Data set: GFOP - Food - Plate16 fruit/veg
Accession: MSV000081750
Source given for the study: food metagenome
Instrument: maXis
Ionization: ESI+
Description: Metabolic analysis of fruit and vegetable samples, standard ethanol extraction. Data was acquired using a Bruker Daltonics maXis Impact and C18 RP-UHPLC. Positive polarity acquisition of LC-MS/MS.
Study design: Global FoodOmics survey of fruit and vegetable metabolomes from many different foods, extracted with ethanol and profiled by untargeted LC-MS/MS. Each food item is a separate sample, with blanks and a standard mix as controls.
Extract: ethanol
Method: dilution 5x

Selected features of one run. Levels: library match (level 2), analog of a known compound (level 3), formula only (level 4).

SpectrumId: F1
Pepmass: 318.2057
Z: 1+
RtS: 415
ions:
  135.0433: 100  # C8H7O2+
  112.0754: 17  # C6H10NO+
  194.1543: 13  # C12H20NO+
  86.0953: 7
  136.0458: 6
  187.0732: 5
  318.2021: 5
-> Ion formula C19H28NO3+; adduct and structure open. Class: Benzodioxoles.

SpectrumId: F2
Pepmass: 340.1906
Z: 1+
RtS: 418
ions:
  187.0749: 100  # C12H11O2+
  157.0645: 72  # C11H9O+
  129.0700: 48  # C10H9+
  135.0439: 13  # C8H7O2+
  188.0777: 11
  131.0495: 11  # C9H7O+
  158.0683: 10
  340.1908: 10  # precursor
  128.0613: 8
  213.0907: 8  # C14H13O2+
  159.0446: 8  # C10H7O2+
  138.0904: 8  # C8H12NO+
  255.1005: 7  # C16H15O3+
  133.0648: 6  # C9H9O+
  227.1047: 6
  130.0731: 5
  112.0759: 5  # C6H10NO+
  166.1228: 4  # C10H16NO+
-> Ion formula C21H26NO3+; adduct and structure open.

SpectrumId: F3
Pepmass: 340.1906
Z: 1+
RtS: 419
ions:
  187.0751: 100  # C12H11O2+
  157.0645: 69  # C11H9O+
  129.0696: 46  # C10H9+
  131.0494: 45  # C9H7O+
  135.0439: 41  # C8H7O2+
  340.1904: 31  # precursor
  112.0763: 24  # C6H10NO+
  159.0428: 23
  133.0642: 21  # C9H9O+
  227.1055: 19  # C15H15O2+
  255.1014: 15  # C16H15O3+
  138.0914: 14  # C8H12NO+
  213.0896: 13
  103.0549: 13  # C8H7+
  185.0595: 12  # C12H9O2+
  161.0591: 11  # C10H9O2+
  218.1547: 11  # C14H20NO+
  188.0777: 11
-> Ion formula C21H26NO3+; adduct and structure open. Class: Benzodioxoles.

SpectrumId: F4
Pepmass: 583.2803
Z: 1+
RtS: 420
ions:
  227.0703: 100  # C14H11O3+
  201.0542: 76  # C12H9O3+
  284.1283: 64  # C17H18NO3+
  286.1447: 54  # C17H20NO3+
  298.1436: 50  # C18H20NO3+
  272.1265: 33  # C13H20O6+•
  312.1586: 22  # C19H22NO3+
  302.1384: 20  # C17H20NO4+
  169.0649: 18  # C12H9O+
  228.0724: 14
  112.0759: 14  # C6H10NO+
  197.0608: 13
  135.0452: 12
  199.0755: 11  # C13H11O2+
  241.0479: 10
  498.1943: 10
  326.1347: 9
  159.0446: 8  # C10H7O2+
-> Ion C35H39N2O6+, likely [M+H]+ of C35H38N2O6; structure open. Class: Benzodioxoles.

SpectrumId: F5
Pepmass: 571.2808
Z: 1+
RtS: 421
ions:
  486.1909: 100  # C29H28NO6+
  458.1955: 42  # C28H28NO5+
  192.1011: 36  # C11H14NO2+
  487.1936: 34
  373.1065: 31  # C23H17O5+
  112.0759: 22  # C6H10NO+
  164.1069: 19  # C10H14NO+
  286.1437: 18  # C17H20NO3+
  459.1991: 14
  201.0543: 10  # C12H9O3+
  374.1100: 8
  135.0452: 7
  310.1425: 7  # C19H20NO3+
  355.0980: 7  # C23H15O4+
  284.1271: 7  # C17H18NO3+
  193.1045: 6
  161.0605: 6  # C10H9O2+
  401.1021: 5  # C24H17O6+
-> Ion C34H39N2O6+, likely [M+H]+ of C34H38N2O6; structure open.
Chance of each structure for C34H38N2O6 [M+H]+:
- O=C(C1C=CC(c2ccc3c(c2)OCO3)C(C=Cc2ccc3c(c2)OCO3)C1C(=O)N1CCCCC1)N1CCCCC1, p=14%
- O=C(C1C=CC(c2ccc3c(c2)OCO3)C(C(=O)N2CCCCC2)C1C=Cc1ccc2c(c1)OCO2)N1CCCCC1, p=9%
- O=C(C=CC1C(c2ccc3c(c2)OCO3)C=CC(C(=O)N2CCCCC2)C1c1ccc2c(c1)OCO2)N1CCCCC1, p=7%
- O=C(C=CC1C(C(=O)N2CCCCC2)C(C=Cc2ccc3c(c2)OCO3)C1c1ccc2c(c1)OCO2)N1CCCCC1, p=7%
- none of these, p=63%

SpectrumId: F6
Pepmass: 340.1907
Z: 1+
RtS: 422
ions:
  131.0492: 100  # C9H7O+
  112.0761: 63  # C6H10NO+
  179.1303: 46  # C11H17NO+•
  161.0597: 32  # C10H9O2+
  164.1069: 28  # C10H14NO+
  103.0549: 22  # C8H7+
  340.1906: 21  # precursor
  138.0913: 20  # C8H12NO+
  132.0524: 9
  178.1227: 8  # C11H16NO+
  84.0821: 6
  180.1336: 5
  113.0798: 4
  150.0911: 4  # C9H12NO+
  151.0987: 3
  135.0441: 3
-> Ion formula C21H26NO3+; adduct and structure open. Class: Benzodioxoles.

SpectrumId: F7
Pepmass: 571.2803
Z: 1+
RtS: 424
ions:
  458.1960: 100  # C28H28NO5+
  571.2803: 85  # precursor
  112.0759: 81  # C6H10NO+
  286.1433: 57  # C17H20NO3+
  201.0542: 43  # C12H9O3+
  486.1910: 35  # C29H28NO6+
  260.1277: 34  # C15H18NO3+
  459.1983: 31
  373.1072: 28  # C23H17O5+
  338.1382: 24  # C20H20NO4+
  175.0388: 19  # C10H7O3+
  310.1437: 17  # C19H20NO3+
  345.1117: 14  # C22H17O4+
  284.1275: 14  # C17H18NO3+
  135.0440: 13  # C8H7O2+
  487.1947: 12
  287.1466: 11
  401.1026: 11  # C24H17O6+
-> Ion formula C34H39N2O6+; adduct and structure open.

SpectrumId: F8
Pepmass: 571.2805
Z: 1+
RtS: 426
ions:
  286.1431: 100  # C17H20NO3+
  486.1905: 92  # C29H28NO6+
  112.0760: 73  # C6H10NO+
  458.1966: 66  # C28H28NO5+
  201.0543: 60  # C12H9O3+
  571.2809: 44  # precursor
  373.1078: 42  # C23H17O5+
  260.1278: 31  # C15H18NO3+
  487.1950: 31
  175.0393: 24  # C10H7O3+
  459.1985: 23
  338.1400: 18  # C20H20NO4+
  135.0439: 17  # C8H7O2+
  287.1474: 16
  374.1117: 15
  227.0700: 15  # C14H11O3+
  345.1119: 14  # C22H17O4+
  284.1278: 14  # C17H18NO3+
-> Ion formula C34H39N2O6+; adduct and structure open. Class: Benzodioxoles.

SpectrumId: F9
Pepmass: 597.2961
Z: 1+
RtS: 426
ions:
  286.1435: 100  # C17H20NO3+
  227.0709: 49  # C14H11O3+
  201.0547: 46  # C12H9O3+
  594.2654: 23
  112.0773: 21
  287.1478: 18
  312.1586: 17  # C19H22NO3+
  597.2997: 13  # precursor
  169.0630: 11
  135.0440: 10  # C8H7O2+
  595.2648: 10
  202.0584: 10
  364.1898: 8  # C23H26NO3+
  512.2070: 7  # C31H30NO6+
  313.1645: 7
  309.1311: 7
  228.0729: 6
  199.0762: 6  # C13H11O2+
-> Ion C36H41N2O6+, likely [M+H]+ of C36H40N2O6; structure open.
Chance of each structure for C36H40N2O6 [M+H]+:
- O=C(C=CC1C(C=Cc2ccc3c(c2)OCO3)C(C=Cc2ccc3c(c2)OCO3)C1C(=O)N1CCCCC1)N1CCCCC1, p=10%
- O=C(C=CC1C(C=Cc2ccc3c(c2)OCO3)C(C=CC(=O)N2CCCCC2)C1c1ccc2c(c1)OCO2)N1CCCCC1 (in silico), p=8%
- Pipercyclobutanamide B, O=C(C=CC1C(C=CC=Cc2ccc3c(c2)OCO3)C(C(=O)N2CCCCC2)C1c1ccc2c(c1)OCO2)N1CCCCC1, p=6%
- none of these, p=76%

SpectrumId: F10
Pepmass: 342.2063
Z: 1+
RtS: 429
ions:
  135.0440: 100  # C8H7O2+
  131.0492: 56  # C9H7O+
  112.0761: 23  # C6H10NO+
  161.0598: 16  # C10H9O2+
  103.0549: 14  # C8H7+
  342.2060: 10  # precursor
  215.1060: 8  # C14H15O2+
  185.0961: 8  # C13H13O+
  136.0474: 7
  86.0976: 7
  154.1228: 6  # C9H16NO+
  220.1691: 5  # C14H22NO+
  132.0523: 5
  175.0748: 4  # C11H11O2+
  145.0645: 4
  229.1216: 3
-> Ion formula C21H28NO3+; adduct and structure open.

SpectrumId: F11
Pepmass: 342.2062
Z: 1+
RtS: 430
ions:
  135.0439: 100  # C8H7O2+
  342.2059: 46  # precursor
  131.0491: 15  # C9H7O+
  229.1217: 13  # C15H17O2+ (piece *C=CCCCCC=Cc1ccc2c(c1)OCO2)
  112.0760: 10  # C6H10NO+ (piece *C(=O)N1CCCCC1)
  161.0594: 9  # C10H9O2+ (piece *CC=Cc1ccc2c(c1)OCO2)
  136.0474: 8
  138.0912: 8  # C8H12NO+ (piece *C=CC(=O)N1CCCCC1)
  199.1113: 7  # C14H15O+
  86.0974: 5  # C5H12N+ (piece *N1CCCCC1)
  220.1694: 5  # C14H22NO+ (piece *C=CCCCCC=CC(=O)N1CCCCC1)
  157.0650: 4  # C11H9O+
  187.0751: 3  # C12H11O2+
  98.0971: 3  # C6H12N+
  159.0438: 3  # C10H7O2+
-> C21H27NO3, seen as [M+H]+. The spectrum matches Pipernonaline, O=C(C=CCCCCC=Cc1ccc2c(c1)OCO2)N1CCCCC1 (MSI level 2).

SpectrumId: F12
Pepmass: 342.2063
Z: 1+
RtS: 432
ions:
  135.0441: 100  # C8H7O2+
  342.2062: 36  # precursor
  131.0493: 14  # C9H7O+
  229.1217: 11  # C15H17O2+ (piece *C=CCCCCC=Cc1ccc2c(c1)OCO2)
  112.0759: 10  # C6H10NO+ (piece *C(=O)N1CCCCC1)
  138.0914: 9  # C8H12NO+ (piece *C=CC(=O)N1CCCCC1)
  161.0597: 9  # C10H9O2+ (piece *CC=Cc1ccc2c(c1)OCO2)
  136.0474: 8
  199.1116: 6  # C14H15O+
  86.0977: 5
  157.0647: 4  # C11H9O+
  220.1694: 4  # C14H22NO+ (piece *C=CCCCCC=CC(=O)N1CCCCC1)
  98.0970: 3  # C6H12N+
  159.0440: 3  # C10H7O2+
  187.0754: 3  # C12H11O2+
-> Pipernonaline, C21H27NO3, [M+H]+, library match (level 2). SMILES c1c(C=CCCCCC=CC(=O)N2CCCCC2)ccc2c1OCO2

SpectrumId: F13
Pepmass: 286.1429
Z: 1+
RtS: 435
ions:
  201.0546: 100  # C12H9O3+ (piece *C(=O)C=CC=Cc1ccc2c(c1)OCO2)
  135.0435: 41  # C8H7O2+
  143.0491: 25  # C10H7O+
  171.0435: 20  # C11H7O2+
  115.0538: 17  # C9H7+
  286.1429: 14  # precursor
  173.0577: 8
  159.0443: 7  # C10H7O2+
  202.0566: 7
  151.0988: 4
  138.0905: 3
  144.0524: 3
-> Level 2: Piperine | C17H19NO3 | [M+H]+ | O1COc2cc(C=CC=CC(=O)N3CCCCC3)ccc21

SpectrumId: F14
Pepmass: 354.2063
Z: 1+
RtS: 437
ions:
  135.0442: 100  # C8H7O2+
  354.2064: 28  # precursor
  131.0491: 20  # C9H7O+
  98.0608: 11  # C5H8NO+
  136.0474: 8
  161.0598: 6  # C10H9O2+
  187.0755: 4  # C12H11O2+
  255.1374: 4  # C17H19O2+
  126.0910: 4  # C7H12NO+
  103.0545: 4  # C8H7+
  173.0598: 4
  185.0963: 4
  157.0646: 3
  185.0595: 3
-> Ion formula C22H28NO3+; adduct and structure open. Class: Benzodioxoles.

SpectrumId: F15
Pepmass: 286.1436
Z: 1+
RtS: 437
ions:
  201.0547: 100  # C12H9O3+ (piece *C(=O)C=CC=Cc1ccc2c(c1)OCO2)
  135.0441: 52  # C8H7O2+
  143.0494: 28  # C10H7O+
  171.0448: 22  # C11H7O2+
  286.1441: 20  # precursor
  115.0534: 16  # C9H7+
  202.0580: 15
  173.0598: 8  # C11H9O2+ (piece *C=CC=Cc1ccc2c(c1)OCO2)
  159.0420: 5
  138.0901: 4
  172.0464: 3
  136.0457: 3
-> Neutral formula C17H19NO3 ([M+H]+); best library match Piperine, SMILES O=C(C=CC=Cc1ccc2c(c1)OCO2)N1CCCCC1.

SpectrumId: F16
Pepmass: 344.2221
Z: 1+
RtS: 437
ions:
  135.0442: 100  # C8H7O2+
  342.2068: 13
  131.0502: 11
  161.0602: 11  # C10H9O2+
  229.1208: 10
  199.1111: 8  # C14H15O+
  344.2250: 8  # precursor
  136.0488: 6
  105.0342: 4  # C7H5O+
  131.0879: 4
  133.0651: 4
  159.0442: 4
  98.0995: 4
  175.0714: 4
  220.1671: 4
  163.0735: 3
  145.0654: 3
-> Ion formula C21H30NO3+; adduct and structure open.

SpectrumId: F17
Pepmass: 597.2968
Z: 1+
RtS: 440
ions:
  227.0701: 100  # C14H11O3+
  286.1436: 82  # C17H20NO3+
  312.1591: 77  # C19H22NO3+
  595.2771: 41
  112.0759: 39  # C6H10NO+
  201.0541: 30  # C12H9O3+
  192.1023: 28  # C11H14NO2+
  169.0649: 24  # C12H9O+
  310.1413: 23  # C16H22O6+•
  313.1626: 19
  287.1466: 17
  135.0441: 17  # C8H7O2+
  159.0442: 16  # C10H7O2+
  199.0753: 16  # C13H11O2+
  228.0728: 16
  164.1069: 16  # C10H14NO+
  260.1282: 16  # C15H18NO3+
  512.2067: 12  # C31H30NO6+
-> Ion C36H41N2O6+, likely [M+H]+ of C36H40N2O6; structure open. Class: Benzodioxoles.
Chance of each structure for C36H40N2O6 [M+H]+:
- O=C(C1C=CC(C=Cc2ccc3c(c2)OCO3)C(C=Cc2ccc3c(c2)OCO3)C1C(=O)N1CCCCC1)N1CCCCC1, p=7%
- Pipercyclobutanamide B, O=C(C=CC1C(C=CC=Cc2ccc3c(c2)OCO3)C(C(=O)N2CCCCC2)C1c1ccc2c(c1)OCO2)N1CCCCC1, p=5%
- O=C(C=CC1C(C=Cc2ccc3c(c2)OCO3)C(C=Cc2ccc3c(c2)OCO3)C1C(=O)N1CCCCC1)N1CCCCC1, p=4%
- O=C(C=CC1C(C=Cc2ccc3c(c2)OCO3)C(C=CC(=O)N2CCCCC2)C1c1ccc2c(c1)OCO2)N1CCCCC1 (in silico), p=4%
- none of these, p=80%

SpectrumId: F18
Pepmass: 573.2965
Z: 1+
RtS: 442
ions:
  460.2128: 100  # C28H30NO5+
  112.0759: 69  # C6H10NO+
  573.2955: 67  # precursor
  135.0440: 57  # C8H7O2+
  488.2072: 43  # C29H30NO6+
  312.1592: 38  # C19H22NO3+
  461.2151: 31
  489.2121: 15
  166.0860: 15  # C9H12NO2+
  286.1462: 15  # C20H18N2+•
  260.1287: 14  # C15H18NO3+
  375.1227: 13  # C23H19O5+
  201.0549: 12  # C12H9O3+
  251.1742: 11  # C14H23N2O2+
  86.0973: 10  # C5H12N+
  313.1616: 9
  403.1188: 9  # C24H19O6+
  227.0715: 7
-> Ion C34H41N2O6+, likely [M+H]+ of C34H40N2O6; structure open.
Chance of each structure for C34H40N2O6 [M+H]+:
- O=C(C1C=CC(c2ccc3c(c2)OCO3)C(C(=O)N2CCCCC2)C1CCc1ccc2c(c1)OCO2)N1CCCCC1, p=27%
- O=C(C=CC1C(CCc2ccc3c(c2)OCO3)C(C(=O)N2CCCCC2)C1c1ccc2c(c1)OCO2)N1CCCCC1, p=6%
- O=C(C1C=CC(c2ccc3c(c2)OCO3)C(CCc2ccc3c(c2)OCO3)C1C(=O)N1CCCCC1)N1CCCCC1 (in silico), p=5%
- none of these, p=62%

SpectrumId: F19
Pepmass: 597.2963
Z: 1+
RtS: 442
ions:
  227.0708: 100  # C14H11O3+
  286.1438: 98  # C17H20NO3+
  312.1606: 63  # C19H22NO3+
  201.0551: 42  # C12H9O3+
  512.2077: 39  # C31H30NO6+
  112.0758: 36  # C6H10NO+
  513.2103: 20
  199.0761: 19  # C13H11O2+
  192.1026: 19  # C11H14NO2+
  287.1470: 16
  169.0639: 16  # C12H9O+
  228.0731: 16
  135.0461: 16
  313.1654: 15
  310.1394: 12
  597.2928: 10  # precursor
  595.2769: 10
  197.0601: 9  # C13H9O2+
-> Ion C36H41N2O6+, likely [M+H]+ of C36H40N2O6; structure open.
Chance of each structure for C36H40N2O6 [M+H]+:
- O=C(C1C=CC(C=Cc2ccc3c(c2)OCO3)C(C=Cc2ccc3c(c2)OCO3)C1C(=O)N1CCCCC1)N1CCCCC1, p=7%
- Pipercyclobutanamide B, O=C(C=CC1C(C=CC=Cc2ccc3c(c2)OCO3)C(C(=O)N2CCCCC2)C1c1ccc2c(c1)OCO2)N1CCCCC1, p=5%
- O=C(C=CC1C(C=Cc2ccc3c(c2)OCO3)C(C=Cc2ccc3c(c2)OCO3)C1C(=O)N1CCCCC1)N1CCCCC1, p=4%
- O=C(C=CC1C(C=Cc2ccc3c(c2)OCO3)C(C=CC(=O)N2CCCCC2)C1c1ccc2c(c1)OCO2)N1CCCCC1 (in silico), p=4%
- none of these, p=80%

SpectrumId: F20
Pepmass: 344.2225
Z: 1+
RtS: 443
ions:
  135.0442: 100  # C8H7O2+
  344.2221: 29  # precursor
  112.0762: 13  # C6H10NO+ (piece *C(=O)N1CCCCC1)
  136.0475: 10
  222.1851: 8  # C14H24NO+ (piece *C=CCCCCCCC(=O)N1CCCCC1)
  86.0977: 7
  154.1226: 4  # C9H16NO+ (piece *CCCC(=O)N1CCCCC1)
-> [M+H]+, C21H29NO3, O=C(CCCCCCC=Cc1ccc2c(c1)OCO2)N1CCCCC1, Piperolein B [level 2]
